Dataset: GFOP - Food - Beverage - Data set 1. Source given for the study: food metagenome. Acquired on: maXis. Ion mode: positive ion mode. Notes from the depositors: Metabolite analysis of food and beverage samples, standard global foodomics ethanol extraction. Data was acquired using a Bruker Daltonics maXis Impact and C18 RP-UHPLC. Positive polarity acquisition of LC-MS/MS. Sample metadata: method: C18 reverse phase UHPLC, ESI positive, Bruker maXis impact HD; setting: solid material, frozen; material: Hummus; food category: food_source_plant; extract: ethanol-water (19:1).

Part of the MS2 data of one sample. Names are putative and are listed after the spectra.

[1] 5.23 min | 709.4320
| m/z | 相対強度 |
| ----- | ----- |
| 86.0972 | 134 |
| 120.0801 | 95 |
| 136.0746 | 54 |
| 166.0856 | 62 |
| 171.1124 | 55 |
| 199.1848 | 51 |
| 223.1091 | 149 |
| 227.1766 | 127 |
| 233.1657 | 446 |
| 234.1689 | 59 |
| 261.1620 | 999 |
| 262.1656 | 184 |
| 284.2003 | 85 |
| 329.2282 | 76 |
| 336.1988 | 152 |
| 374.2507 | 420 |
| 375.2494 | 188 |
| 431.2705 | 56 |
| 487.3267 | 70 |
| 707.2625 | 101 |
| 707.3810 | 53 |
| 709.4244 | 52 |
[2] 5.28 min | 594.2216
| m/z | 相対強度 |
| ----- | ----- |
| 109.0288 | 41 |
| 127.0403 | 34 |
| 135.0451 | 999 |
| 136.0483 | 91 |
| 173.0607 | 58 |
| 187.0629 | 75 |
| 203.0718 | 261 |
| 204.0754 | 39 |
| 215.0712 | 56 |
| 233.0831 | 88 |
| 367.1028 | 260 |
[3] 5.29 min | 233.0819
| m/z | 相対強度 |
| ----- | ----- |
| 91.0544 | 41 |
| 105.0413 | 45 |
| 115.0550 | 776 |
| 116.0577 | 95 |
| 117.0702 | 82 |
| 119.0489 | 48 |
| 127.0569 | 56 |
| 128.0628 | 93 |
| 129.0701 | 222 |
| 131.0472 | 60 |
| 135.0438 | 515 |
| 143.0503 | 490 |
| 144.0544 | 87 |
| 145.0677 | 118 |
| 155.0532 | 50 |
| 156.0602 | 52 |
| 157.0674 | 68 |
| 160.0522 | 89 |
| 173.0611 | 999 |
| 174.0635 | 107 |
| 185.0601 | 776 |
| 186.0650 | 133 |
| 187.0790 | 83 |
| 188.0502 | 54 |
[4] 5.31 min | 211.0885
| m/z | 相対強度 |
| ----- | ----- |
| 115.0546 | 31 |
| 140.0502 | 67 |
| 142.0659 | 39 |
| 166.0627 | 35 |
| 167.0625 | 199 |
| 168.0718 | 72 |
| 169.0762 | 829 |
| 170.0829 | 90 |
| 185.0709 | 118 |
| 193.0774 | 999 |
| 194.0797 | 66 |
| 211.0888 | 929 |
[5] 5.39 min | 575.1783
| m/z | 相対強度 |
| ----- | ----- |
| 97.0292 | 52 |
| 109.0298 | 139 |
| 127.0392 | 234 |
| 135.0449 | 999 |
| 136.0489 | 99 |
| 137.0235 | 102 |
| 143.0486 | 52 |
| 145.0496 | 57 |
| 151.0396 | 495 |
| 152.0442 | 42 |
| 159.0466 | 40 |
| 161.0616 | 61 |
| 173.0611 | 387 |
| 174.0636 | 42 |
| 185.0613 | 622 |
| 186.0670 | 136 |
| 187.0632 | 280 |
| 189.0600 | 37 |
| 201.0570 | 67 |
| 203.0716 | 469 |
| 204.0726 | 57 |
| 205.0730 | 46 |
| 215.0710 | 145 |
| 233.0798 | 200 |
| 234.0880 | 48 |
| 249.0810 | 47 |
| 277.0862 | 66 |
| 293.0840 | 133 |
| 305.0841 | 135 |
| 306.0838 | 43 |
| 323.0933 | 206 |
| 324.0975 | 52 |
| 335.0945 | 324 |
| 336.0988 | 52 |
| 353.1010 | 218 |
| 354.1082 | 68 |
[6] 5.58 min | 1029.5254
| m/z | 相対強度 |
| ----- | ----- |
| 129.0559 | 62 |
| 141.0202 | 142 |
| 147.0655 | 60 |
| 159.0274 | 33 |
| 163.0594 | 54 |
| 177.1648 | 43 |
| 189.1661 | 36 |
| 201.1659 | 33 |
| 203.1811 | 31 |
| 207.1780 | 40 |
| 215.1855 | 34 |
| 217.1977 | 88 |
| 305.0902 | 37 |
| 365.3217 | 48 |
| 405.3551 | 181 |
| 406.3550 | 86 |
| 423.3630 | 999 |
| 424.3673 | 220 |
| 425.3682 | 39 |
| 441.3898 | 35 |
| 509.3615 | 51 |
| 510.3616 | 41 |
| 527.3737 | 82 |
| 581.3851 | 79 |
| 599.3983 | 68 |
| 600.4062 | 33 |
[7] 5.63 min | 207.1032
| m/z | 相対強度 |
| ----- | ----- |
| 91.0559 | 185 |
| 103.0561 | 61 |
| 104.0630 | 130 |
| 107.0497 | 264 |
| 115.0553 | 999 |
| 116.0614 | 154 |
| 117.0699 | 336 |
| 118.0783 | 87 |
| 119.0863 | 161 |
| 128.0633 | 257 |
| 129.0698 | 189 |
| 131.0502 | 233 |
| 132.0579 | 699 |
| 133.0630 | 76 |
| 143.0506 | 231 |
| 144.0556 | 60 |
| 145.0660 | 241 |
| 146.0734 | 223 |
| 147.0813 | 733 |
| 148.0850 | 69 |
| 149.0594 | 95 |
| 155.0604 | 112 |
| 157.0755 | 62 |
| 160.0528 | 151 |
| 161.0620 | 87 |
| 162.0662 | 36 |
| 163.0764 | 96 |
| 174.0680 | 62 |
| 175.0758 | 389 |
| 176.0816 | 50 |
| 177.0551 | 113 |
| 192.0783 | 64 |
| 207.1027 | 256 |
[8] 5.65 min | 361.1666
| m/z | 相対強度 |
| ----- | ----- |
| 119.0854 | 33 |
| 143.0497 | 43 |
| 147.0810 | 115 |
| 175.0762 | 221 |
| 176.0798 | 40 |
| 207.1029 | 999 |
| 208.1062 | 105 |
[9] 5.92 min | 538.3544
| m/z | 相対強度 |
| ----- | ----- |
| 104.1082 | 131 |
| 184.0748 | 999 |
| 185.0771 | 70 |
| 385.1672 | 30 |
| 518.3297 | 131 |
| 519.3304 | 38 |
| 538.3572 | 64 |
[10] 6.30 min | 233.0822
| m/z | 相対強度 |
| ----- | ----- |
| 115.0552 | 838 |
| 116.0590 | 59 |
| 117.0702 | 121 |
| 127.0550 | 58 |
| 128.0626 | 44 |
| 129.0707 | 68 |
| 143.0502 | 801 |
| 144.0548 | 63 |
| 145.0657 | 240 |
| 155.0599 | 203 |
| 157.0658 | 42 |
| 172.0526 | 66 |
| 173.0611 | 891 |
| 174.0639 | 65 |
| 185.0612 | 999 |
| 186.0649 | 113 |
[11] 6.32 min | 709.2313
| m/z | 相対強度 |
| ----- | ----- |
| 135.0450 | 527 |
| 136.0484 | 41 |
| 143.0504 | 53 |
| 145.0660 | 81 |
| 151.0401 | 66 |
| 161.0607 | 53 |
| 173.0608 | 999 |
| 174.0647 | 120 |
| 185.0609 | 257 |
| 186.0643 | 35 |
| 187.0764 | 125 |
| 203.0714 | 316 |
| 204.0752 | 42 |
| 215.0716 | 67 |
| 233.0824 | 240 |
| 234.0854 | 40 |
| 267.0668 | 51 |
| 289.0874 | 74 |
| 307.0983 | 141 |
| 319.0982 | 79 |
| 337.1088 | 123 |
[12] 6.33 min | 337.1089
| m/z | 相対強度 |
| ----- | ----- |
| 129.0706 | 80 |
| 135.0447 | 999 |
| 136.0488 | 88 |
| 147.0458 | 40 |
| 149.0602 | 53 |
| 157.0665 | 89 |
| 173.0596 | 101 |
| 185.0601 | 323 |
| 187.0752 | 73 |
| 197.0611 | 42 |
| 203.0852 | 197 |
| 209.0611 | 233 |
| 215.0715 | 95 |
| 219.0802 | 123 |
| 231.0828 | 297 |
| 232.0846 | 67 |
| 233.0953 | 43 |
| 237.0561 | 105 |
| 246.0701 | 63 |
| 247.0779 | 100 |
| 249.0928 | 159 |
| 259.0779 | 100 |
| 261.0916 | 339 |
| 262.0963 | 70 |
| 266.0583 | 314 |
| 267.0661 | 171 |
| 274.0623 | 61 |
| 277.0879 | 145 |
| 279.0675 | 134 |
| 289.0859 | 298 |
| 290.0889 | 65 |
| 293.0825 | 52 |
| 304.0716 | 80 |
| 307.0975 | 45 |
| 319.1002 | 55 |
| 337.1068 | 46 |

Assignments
1 (709.4320): Likely formula C38H56N6O7 ([M+H]+, ion C38H57N6O7+). Likely class: Polypeptides.
Fragment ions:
- 86.0972: C5H12N+
- 120.0801: C8H10N+
- 171.1124: C8H15N2O2+
- 223.1091: C11H15N2O3+
- 227.1766: C12H23N2O2+
- 233.1657: C14H21N2O+
- 261.1620: C15H21N2O2+
- 336.1988: C22H26NO2+
- 374.2507: C26H32NO+
- 431.2705: C28H35N2O2+
- 709.4244: C38H57N6O7+ (precursor)
2 (594.2216): Likely formula C28H32O13 ([M+NH4]+, ion C28H36NO13+).
Fragment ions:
- 109.0288: C6H5O2+
- 135.0451: C8H7O2+
- 173.0607: C11H9O2+
- 203.0718: C12H11O3+
- 215.0712: C13H11O3+
- 233.0831: C13H13O4+
- 367.1028: C17H19O9+
3 (233.0819): Likely formula C13H12O4 ([M+H]+, ion C13H13O4+). Likely class: Benzodioxoles. (p = 0.75).
Fragment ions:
- 91.0544: C7H7+
- 115.0550: C9H7+
- 117.0702: C9H9+
- 119.0489: C8H7O+
- 129.0701: C10H9+
- 135.0438: C8H7O2+ (C5H6O2 lost)
- 143.0503: C10H7O+ (C3H6O3 lost)
- 173.0611: C11H9O2+ (C2H4O2 lost)
- 185.0601: C12H9O2+ (CH4O2 lost)
Candidates, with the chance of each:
- Samin, OC1OCC2C(c3ccc4c(c3)OCO4)OCC12 as [M+H-H2O]+, p=0.08
- O=C1CC(C=Cc2ccc3c(c2)OCO3)CO1 as [M+H]+ (in silico), p=0.04
- 5-(1,3-benzodioxol-5-yl)-3-methylpenta-2,4-dienoic acid, CC(C=Cc1ccc2c(c1)OCO2)=CC(=O)O as [M+H]+, p=0.04
- something else, p=0.84
4 (211.0885): Level 2: 1-acetyl beta carboline | C13H10N2O | [M+H]+ | CC(=O)c1nccc2c1[nH]c1ccccc12. Compound class: Alkaloids and derivatives > Harmala alkaloids.
Fragment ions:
- 169.0762: C11H9N2+ (C2H2O lost)
- 185.0709: C11H9N2O+ (C2H2 lost)
- 193.0774: C13H9N2+ (H2O lost)
- 211.0888: C13H11N2O+ (precursor)
5 (575.1783): Likely formula C28H30O13 ([M+H]+, ion C28H31O13+). Likely class: Lignan glycosides. (p = 0.91).
Fragment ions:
- 97.0292: C5H5O2+
- 109.0298: C6H5O2+
- 127.0392: C6H7O3+
- 135.0449: C8H7O2+
- 137.0235: C7H5O3+
- 143.0486: C10H7O+
- 145.0496: C6H9O4+
- 151.0396: C8H7O3+
- 173.0611: C11H9O2+
- 185.0613: C12H9O2+
- 201.0570: C12H9O3+
- 203.0716: C12H11O3+
- 205.0730: C8H13O6+
- 215.0710: C13H11O3+
- 233.0798: C13H13O4+
- 277.0862: C18H13O3+
- 293.0840: C18H13O4+
- 305.0841: C19H13O4+
- 323.0933: C19H15O5+
- 335.0945: C20H15O5+
- 353.1010: C20H17O6+
Candidates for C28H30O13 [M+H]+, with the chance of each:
- CC(=O)OCC1OC(Oc2cc3c(cc2C2OCC4C(c5ccc6c(c5)OCO6)OCC24)OCO3)C(O)C(O)C1O (in silico), p=0.19
- something else, p=0.81
6 (1029.5254): [M+H]+ of C51H80O21: Pisumsaponin I, CC1OC(OC2C(OC3C(OC4CCC5(C)C(CCC6(C)C5CC=C5C7CC(C)(C)CC(OC(=O)CC(=O)O)C7(C)CCC56C)C4(C)CO)OC(C(=O)O)C(O)C3O)OC(CO)C(O)C2O)C(O)C(O)C1O, or an isomer much like it. Likely class: Prenol lipids. (p = 0.91).
Fragment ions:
- 129.0559: C6H9O3+
- 147.0655: C6H11O4+
- 163.0594: C6H11O5+
- 177.1648: C13H21+
- 365.3217: C27H41+
- 423.3630: C30H47O+
- 509.3615: C33H49O4+
- 581.3851: C36H53O6+
Candidates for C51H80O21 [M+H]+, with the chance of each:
- 3-(4'O-Malonyl)Rha(1-2)Gal(1-2)GluA-Soyasaponenol B( NMR), CC1OC(OC2C(OC3C(OC4CCC5(C)C(CCC6(C)C5CC=C5C7CC(C)(C)CC(O)C7(C)CCC56C)C4(C)CO)OC(C(=O)O)C(O)C3O)OC(CO)C(O)C2O)C(O)C(O)C1OC(=O)CC(=O)O, p=0.30
- Pisumsaponin I, CC1OC(OC2C(OC3C(OC4CCC5(C)C(CCC6(C)C5CC=C5C7CC(C)(C)CC(OC(=O)CC(=O)O)C7(C)CCC56C)C4(C)CO)OC(C(=O)O)C(O)C3O)OC(CO)C(O)C2O)C(O)C(O)C1O, p=0.15
- something else, p=0.55
7 (207.1032): Composition C12H15O3+; not identified further. Possibly an in-source product of 8.
Fragment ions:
- 91.0559: C7H7+
- 107.0497: C7H7O+
- 115.0553: C9H7+ (C3H8O3 lost)
- 117.0699: C9H9+ (C3H6O3 lost)
- 119.0863: C9H11+ (C3H4O3 lost)
- 129.0698: C10H9+ (C2H6O3 lost)
- 131.0502: C9H7O+ (C3H8O2 lost)
- 143.0506: C10H7O+ (C2H8O2 lost)
- 145.0660: C10H9O+ (C2H6O2 lost)
- 147.0813: C10H11O+ (C2H4O2 lost)
- 149.0594: C9H9O2+ (C3H6O lost)
- 163.0764: C10H11O2+ (C2H4O lost)
- 175.0758: C11H11O2+ (CH4O lost)
- 177.0551: C10H9O3+ (C2H6 lost)
- 207.1027: C12H15O3+ (precursor)
8 (361.1666): Likely formula C20H24O6 ([M+H]+, ion C20H25O6+).
Fragment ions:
- 143.0497: C10H7O+
- 147.0810: C10H11O+
- 175.0762: C11H11O2+
- 207.1029: C12H15O3+
Candidates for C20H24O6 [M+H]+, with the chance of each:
- COc1cc(C2CC(C)c3cc(OC)c(O)c(OC)c32)cc(OC)c1O, p=0.25
- COc1cc(C2CCCc3cc(OC)c(O)c(OC)c32)cc(OC)c1O (in silico), p=0.10
- something else, p=0.65
9 (538.3544): Likely formula C26H52NO8P ([M+H]+, ion C26H53NO8P+). Likely class: Glycerophospholipids.
Fragment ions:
- 104.1082: C5H14NO+
- 538.3572: C26H53NO8P+ (precursor)
10 (233.0822): Composition C13H13O4+; not identified further.
Fragment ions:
- 115.0552: C9H7+
- 117.0702: C9H9+
- 127.0550: C10H7+
- 129.0707: C10H9+
- 143.0502: C10H7O+ (C3H6O3 lost)
- 145.0657: C10H9O+ (C3H4O3 lost)
- 173.0611: C11H9O2+ (C2H4O2 lost)
- 185.0612: C12H9O2+ (CH4O2 lost)
Candidates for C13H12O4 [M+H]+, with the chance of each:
- methyl (2E,4E)-5-(1,3-benzodioxol-5-yl)penta-2,4-dienoate, COC(=O)C=CC=Cc1ccc2c(c1)OCO2, p=0.06
- O=C1CC2Cc3cc4c(cc3CC2O1)OCO4, p=0.04
- 5-(1,3-benzodioxol-5-yl)-3-methylpenta-2,4-dienoic acid, CC(C=Cc1ccc2c(c1)OCO2)=CC(=O)O, p=0.04
- something else, p=0.86
11 (709.2313): Composition C40H37O12+; not identified further.
Fragment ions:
- 135.0450: C8H7O2+
- 143.0504: C10H7O+
- 145.0660: C10H9O+
- 151.0401: C8H7O3+
- 161.0607: C10H9O2+
- 173.0608: C11H9O2+
- 185.0609: C12H9O2+
- 187.0764: C12H11O2+
- 203.0714: C12H11O3+
- 215.0716: C13H11O3+
- 233.0824: C13H13O4+
- 267.0668: C16H11O4+
- 289.0874: C19H13O3+
- 307.0983: C19H15O4+
- 319.0982: C20H15O4+
- 337.1088: C20H17O5+
Candidates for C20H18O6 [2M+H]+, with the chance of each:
- Sesamin, c1cc2c(cc1C1OCC3C(c4ccc5c(c4)OCO5)OCC13)OCO2, p=0.30
- something else, p=0.70
12 (337.1089): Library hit: Sesamin; C20H18O6; [M+H-H2O]+; c1cc2c(cc1C1OCC3C(c4ccc5c(c4)OCO5)OCC13)OCO2. (Furanoid lignans).
Fragment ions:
- 129.0706: C10H9+
- 135.0447: C8H7O2+
- 147.0458: C9H7O2+
- 149.0602: C9H9O2+
- 157.0665: C11H9O+
- 173.0596: C11H9O2+
- 185.0601: C12H9O2+
- 187.0752: C12H11O2+
- 197.0611: C13H9O2+
- 203.0852: C16H11+
- 209.0611: C14H9O2+
- 215.0715: C13H11O3+
- 219.0802: C16H11O+
- 231.0828: C17H11O+
- 237.0561: C15H9O3+
- 247.0779: C17H11O2+ (C3H6O3 lost)
- 249.0928: C17H13O2+ (C3H4O3 lost)
- 259.0779: C18H11O2+ (C2H6O3 lost)
- 261.0916: C18H13O2+ (C2H4O3 lost)
- 267.0661: C16H11O4+ (C4H6O lost)
- 277.0879: C18H13O3+ (C2H4O2 lost)
- 279.0675: C17H11O4+ (C3H6O lost)
- 289.0859: C19H13O3+ (CH4O2 lost)
- 293.0825: C18H13O4+ (C2H4O lost)
- 307.0975: C19H15O4+ (CH2O lost)
- 319.1002: C20H15O4+ (H2O lost)
- 337.1068: C20H17O5+ (precursor)
